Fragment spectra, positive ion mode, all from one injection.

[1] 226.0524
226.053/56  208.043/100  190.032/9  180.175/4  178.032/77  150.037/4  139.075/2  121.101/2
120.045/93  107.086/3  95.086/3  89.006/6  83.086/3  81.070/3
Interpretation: C10H12NO3S+; most likely C10H11NO3S as [M+H]+. No structure assigned. (p = 0.95). Observed at 9.4 min.
Structure candidates for C10H11NO3S [M+H]+, most likely first: OCC1N=C(c2ccccc2O)SC1O (in silico): 0.05; Oc1ccccc1C1=NC(C(O)O)CS1 (in silico): 0.04; OCC1(O)CSC(c2ccccc2O)=N1 (in silico): 0.03; other: 0.88
Peaks: 226.053 C10H12NO3S+ precursor; 208.043 C10H10NO2S+ (H2O lost); 190.032 C10H8NOS+ (2 H2O lost); 178.032 C9H8NOS+ (CH4O2 lost); 120.045 C7H6NO+; 89.006 C3H5OS+

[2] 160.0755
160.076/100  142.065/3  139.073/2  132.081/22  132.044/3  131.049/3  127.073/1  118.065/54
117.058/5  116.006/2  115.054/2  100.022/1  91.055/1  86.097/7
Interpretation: The ion is C10H10NO+. (p = 1.00). Observed at 9.5 min.
Peaks: 160.076 C10H10NO+ precursor; 142.065 C10H8N+ (H2O lost); 132.081 C9H10N+ (CO lost); 132.044 C8H6NO+ (C2H4 lost); 131.049 C9H7O+ (CH3N lost); 118.065 C8H8N+ (C2H2O lost)

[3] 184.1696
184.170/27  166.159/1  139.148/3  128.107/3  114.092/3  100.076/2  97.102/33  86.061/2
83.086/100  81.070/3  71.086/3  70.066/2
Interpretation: The ion is C11H22NO+. (p = 1.00). Observed at 9.3 min.
Peaks: 184.170 C11H22NO+ precursor; 97.102 C7H13+ (C4H9NO lost); 83.086 C6H11+

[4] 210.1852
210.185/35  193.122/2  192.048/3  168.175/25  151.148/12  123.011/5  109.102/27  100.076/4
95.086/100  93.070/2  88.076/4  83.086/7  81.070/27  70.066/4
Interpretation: The ion is C13H24NO+. (p = 1.00). Observed at 9.5 min.
Peaks: 210.185 C13H24NO+ precursor; 168.175 C11H22N+ (C2H2O lost); 151.148 C11H19+ (C2H5NO lost); 109.102 C8H13+; 95.086 C7H11+; 88.076 C4H10NO+; 83.086 C6H11+; 81.070 C6H9+

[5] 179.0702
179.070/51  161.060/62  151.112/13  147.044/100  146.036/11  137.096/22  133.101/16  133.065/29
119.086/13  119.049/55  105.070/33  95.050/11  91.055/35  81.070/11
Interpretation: Tentative: Coniferyl aldehyde (C10H10O3, [M+H]+), COc1cc(C=CC=O)ccc1O, or a close isomer. Observed at 9.3 min.
Peaks: 179.070 C10H11O3+ precursor; 161.060 C10H9O2+ (H2O lost); 147.044 C9H7O2+ (CH4O lost); 146.036 C9H6O2+•; 133.065 C9H9O+ (CH2O2 lost); 119.049 C8H7O+ (C2H4O2 lost); 105.070 C8H9+ (C2H2O3 lost); 95.050 C6H7O+ (C4H4O2 lost); 91.055 C7H7+ (C3H4O3 lost)

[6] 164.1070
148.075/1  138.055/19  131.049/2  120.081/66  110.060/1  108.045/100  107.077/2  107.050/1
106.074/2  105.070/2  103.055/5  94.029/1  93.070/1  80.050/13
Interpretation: The ion is C10H14NO+. (p = 1.00). Observed at 9.3 min.
Peaks: 120.081 C8H10N+ (C2H4O lost); 108.045 C6H6NO+ (C4H8 lost); 103.055 C8H7+ (C2H7NO lost); 80.050 C5H6N+ (C5H8O lost)

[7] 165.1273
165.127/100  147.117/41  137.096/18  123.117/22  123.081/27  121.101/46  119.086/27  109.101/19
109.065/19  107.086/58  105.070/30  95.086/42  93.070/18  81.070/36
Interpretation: The ion is C11H17O+. Likely class: Organooxygen compounds. (p = 1.00). Observed at 9.5 min.
Peaks: 165.127 C11H17O+ precursor; 147.117 C11H15+ (H2O lost); 137.096 C9H13O+ (C2H4 lost); 123.117 C9H15+ (C2H2O lost); 123.081 C8H11O+ (C3H6 lost); 121.101 C9H13+ (C2H4O lost); 119.086 C9H11+ (C2H6O lost); 109.101 C8H13+ (C3H4O lost); 109.065 C7H9O+ (C4H8 lost); 107.086 C8H11+ (C3H6O lost); 105.070 C8H9+ (C3H8O lost); 95.086 C7H11+ (C4H6O lost); 93.070 C7H9+ (C4H8O lost); 81.070 C6H9+ (C5H8O lost)

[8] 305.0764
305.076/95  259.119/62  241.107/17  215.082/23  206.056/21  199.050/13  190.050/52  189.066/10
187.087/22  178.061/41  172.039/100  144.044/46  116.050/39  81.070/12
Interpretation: C14H13N2O6+; most likely C14H12N2O6 as [M+H]+. No structure assigned. Likely class: Carboxylic acids and derivatives. (p = 0.92). Observed at 9.5 min.
Structure candidates for C14H12N2O6 [M+H]+, most likely first: 2-(2-oxo-1,2-dihydroquinoline-4-carboxamido)succinic acid, O=C(O)CC(NC(=O)c1cc(O)nc2ccccc12)C(=O)O: 0.29; other: 0.71
Peaks: 305.076 C14H13N2O6+ precursor; 215.082 C12H11N2O2+ (C2H2O4 lost); 199.050 C11H7N2O2+; 190.050 C10H8NO3+; 189.066 C10H9N2O2+; 187.087 C11H11N2O+; 172.039 C10H6NO2+; 144.044 C9H6NO+; 116.050 C8H6N+; 81.070 C6H9+

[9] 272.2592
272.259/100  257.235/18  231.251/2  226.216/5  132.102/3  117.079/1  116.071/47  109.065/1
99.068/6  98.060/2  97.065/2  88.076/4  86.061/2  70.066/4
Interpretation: The ion is C16H34NO2+. (p = 0.98). Observed at 9.4 min.
Structure candidates for C16H33NO2 [M+H]+, most likely first: delmopinol, CCCC(CCC)CCCC1COCCN1CCO: 0.35; other: 0.65
Peaks: 272.259 C16H34NO2+ precursor; 226.216 C14H28NO+ (C2H6O lost); 132.102 C6H14NO2+; 116.071 C5H10NO2+; 98.060 C5H8NO+; 88.076 C4H10NO+; 70.066 C4H8N+

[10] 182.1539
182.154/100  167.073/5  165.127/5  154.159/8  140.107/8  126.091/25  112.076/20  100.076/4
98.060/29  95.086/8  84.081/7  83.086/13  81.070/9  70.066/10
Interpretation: The ion is C11H20NO+. (p = 0.99). Observed at 9.3 min.
Peaks: 182.154 C11H20NO+ precursor; 165.127 C11H17O+ (NH3 lost); 154.159 C10H20N+ (CO lost); 140.107 C8H14NO+ (C3H6 lost); 126.091 C7H12NO+ (C4H8 lost); 112.076 C6H10NO+ (C5H10 lost); 100.076 C5H10NO+ (C6H10 lost); 98.060 C5H8NO+ (C6H12 lost); 95.086 C7H11+ (C4H9NO lost); 84.081 C5H10N+ (C6H10O lost); 83.086 C6H11+ (C5H9NO lost); 81.070 C6H9+; 70.066 C4H8N+

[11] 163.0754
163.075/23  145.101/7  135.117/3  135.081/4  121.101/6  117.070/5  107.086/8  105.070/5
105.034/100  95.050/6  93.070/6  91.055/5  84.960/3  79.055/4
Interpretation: The ion is C10H11O2+. (p = 1.00). Observed at 9.6 min.
Peaks: 163.075 C10H11O2+ precursor; 135.081 C9H11O+ (CO lost); 117.070 C9H9+ (CH2O2 lost); 107.086 C8H11+ (C2O2 lost); 105.070 C8H9+ (C2H2O2 lost); 105.034 C7H5O+ (C3H6O lost); 95.050 C6H7O+ (C4H4O lost); 93.070 C7H9+ (C3H2O2 lost); 91.055 C7H7+ (C3H4O2 lost)

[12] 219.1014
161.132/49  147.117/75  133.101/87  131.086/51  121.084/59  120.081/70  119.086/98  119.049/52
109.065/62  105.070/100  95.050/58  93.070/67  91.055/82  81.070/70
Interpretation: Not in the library, but it fragments like Eremofortin B (CC(C)=C1CC2(C)C(=CC1=O)C1OC1C(O)C2C) offset by -30.0470 = -C2H6. 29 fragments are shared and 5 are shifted. Formula C13H14O3, [M+H]+. The scaffold is a hypothesis. Observed at 9.3 min.
Peaks: 147.117 C11H15+ (C2O3 lost); 133.101 C10H13+ (C3H2O3 lost); 131.086 C10H11+ (C3H4O3 lost); 119.086 C9H11+; 119.049 C8H7O+; 109.065 C7H9O+; 105.070 C8H9+; 95.050 C6H7O+; 93.070 C7H9+; 91.055 C7H7+; 81.070 C6H9+

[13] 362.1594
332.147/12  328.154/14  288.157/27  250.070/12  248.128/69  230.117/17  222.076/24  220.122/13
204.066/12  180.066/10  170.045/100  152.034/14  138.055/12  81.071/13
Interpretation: The ion is C19H24NO6+. (p = 0.93). Observed at 9.6 min.
Peaks: 248.128 C14H18NO3+; 230.117 C14H16NO2+; 222.076 C11H12NO4+; 204.066 C11H10NO3+; 180.066 C9H10NO3+; 170.045 C7H8NO4+; 152.034 C7H6NO3+; 138.055 C7H8NO2+; 81.071 C6H9+

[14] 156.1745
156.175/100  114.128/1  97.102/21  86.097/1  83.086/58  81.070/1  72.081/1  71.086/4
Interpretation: The ion is C10H22N+. (p = 1.00). Observed at 9.4 min.
Peaks: 156.175 C10H22N+ precursor; 97.102 C7H13+ (C3H9N lost); 83.086 C6H11+ (C4H11N lost); 71.086 C5H11+ (C5H11N lost)

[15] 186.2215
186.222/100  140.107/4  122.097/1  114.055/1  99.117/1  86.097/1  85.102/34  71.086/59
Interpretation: The ion is C12H28N+. (p = 1.00). Observed at 9.4 min.
Peaks: 186.222 C12H28N+ precursor; 85.102 C6H13+; 71.086 C5H11+

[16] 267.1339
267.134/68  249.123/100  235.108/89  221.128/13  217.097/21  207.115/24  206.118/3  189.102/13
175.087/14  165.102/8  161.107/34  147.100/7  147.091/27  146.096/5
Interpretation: C13H19N2O4+; most likely C13H18N2O4 as [M+H]+. No structure assigned. (p = 0.98). Observed at 9.4 min.
Peaks: 267.134 C13H19N2O4+ precursor; 249.123 C13H17N2O3+ (H2O lost); 235.108 C12H15N2O3+ (CH4O lost); 221.128 C12H17N2O2+ (CH2O2 lost); 217.097 C12H13N2O2+ (CH6O2 lost); 189.102 C11H13N2O+ (C2H6O3 lost); 175.087 C10H11N2O+ (C3H8O3 lost); 165.102 C9H13N2O+; 161.107 C10H13N2+; 147.091 C9H11N2+; 146.096 C10H12N+

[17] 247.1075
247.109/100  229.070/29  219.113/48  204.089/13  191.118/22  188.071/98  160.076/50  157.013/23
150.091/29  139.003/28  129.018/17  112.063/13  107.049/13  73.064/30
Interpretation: The ion is C13H15N2O3+. (p = 0.96). Observed at 9.4 min.
Peaks: 247.109 C13H15N2O3+ precursor; 219.113 C12H15N2O2+ (CO lost); 204.089 C11H12N2O2+•; 191.118 C11H15N2O+ (C2O2 lost); 188.071 C11H10NO2+ (C2H5NO lost); 160.076 C10H10NO+ (C3H5NO2 lost); 150.091 C9H12NO+ (C4H3NO2 lost); 107.049 C7H7O+; 73.064 C4H9O+

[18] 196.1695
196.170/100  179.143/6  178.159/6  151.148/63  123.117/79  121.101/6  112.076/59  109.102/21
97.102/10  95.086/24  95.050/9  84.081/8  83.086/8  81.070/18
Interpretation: The ion is C12H22NO+. (p = 1.00). Observed at 9.6 min.
Peaks: 196.170 C12H22NO+ precursor; 179.143 C12H19O+ (NH3 lost); 178.159 C12H20N+ (H2O lost); 151.148 C11H19+ (CH3NO lost); 123.117 C9H15+ (C3H7NO lost); 121.101 C9H13+ (C3H9NO lost); 112.076 C6H10NO+ (C6H12 lost); 109.102 C8H13+ (C4H9NO lost); 97.102 C7H13+ (C5H9NO lost); 95.086 C7H11+; 95.050 C6H7O+; 84.081 C5H10N+; 83.086 C6H11+; 81.070 C6H9+

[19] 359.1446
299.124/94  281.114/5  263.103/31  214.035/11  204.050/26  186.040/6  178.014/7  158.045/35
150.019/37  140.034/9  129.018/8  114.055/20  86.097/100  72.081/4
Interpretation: C15H23N2O8+; most likely C15H22N2O8 as [M+H]+. No structure assigned. (p = 0.94). Observed at 9.5 min.
Peaks: 299.124 C13H19N2O6+ (C2H4O2 lost); 281.114 C13H17N2O5+ (C2H6O3 lost); 263.103 C13H15N2O4+ (C2H8O4 lost); 214.035 C8H8NO6+; 204.050 C7H10NO6+; 186.040 C7H8NO5+; 158.045 C6H8NO4+; 150.019 C7H4NO3+; 140.034 C6H6NO3+; 129.018 C5H5O4+; 114.055 C5H8NO2+; 86.097 C5H12N+; 72.081 C4H10N+

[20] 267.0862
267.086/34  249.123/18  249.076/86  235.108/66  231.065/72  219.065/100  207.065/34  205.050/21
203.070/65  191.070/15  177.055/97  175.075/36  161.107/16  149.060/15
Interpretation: The ion is C13H15O6+. (p = 1.00). Observed at 9.3 min.
Peaks: 267.086 C13H15O6+ precursor; 249.076 C13H13O5+ (H2O lost); 231.065 C13H11O4+ (2 H2O lost); 219.065 C12H11O4+ (CH4O2 lost); 207.065 C11H11O4+ (C2H4O2 lost); 205.050 C11H9O4+ (C2H6O2 lost); 203.070 C12H11O3+ (CH2O2 + H2O lost); 191.070 C11H11O3+ (C2H4O3 lost); 177.055 C10H9O3+ (C3H6O3 lost); 175.075 C11H11O2+ (C2H4O4 lost); 149.060 C9H9O2+

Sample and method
The study covers: Fungi, Bacteria, Eukaryota
Preparation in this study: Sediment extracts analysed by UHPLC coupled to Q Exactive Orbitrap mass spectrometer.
This injection: method: UHPLC Q Exactive Orbitrap; material: ocean sediment
Title: Ocean Sediments
Tags: Ocean sediments, marine metabolites
Accession: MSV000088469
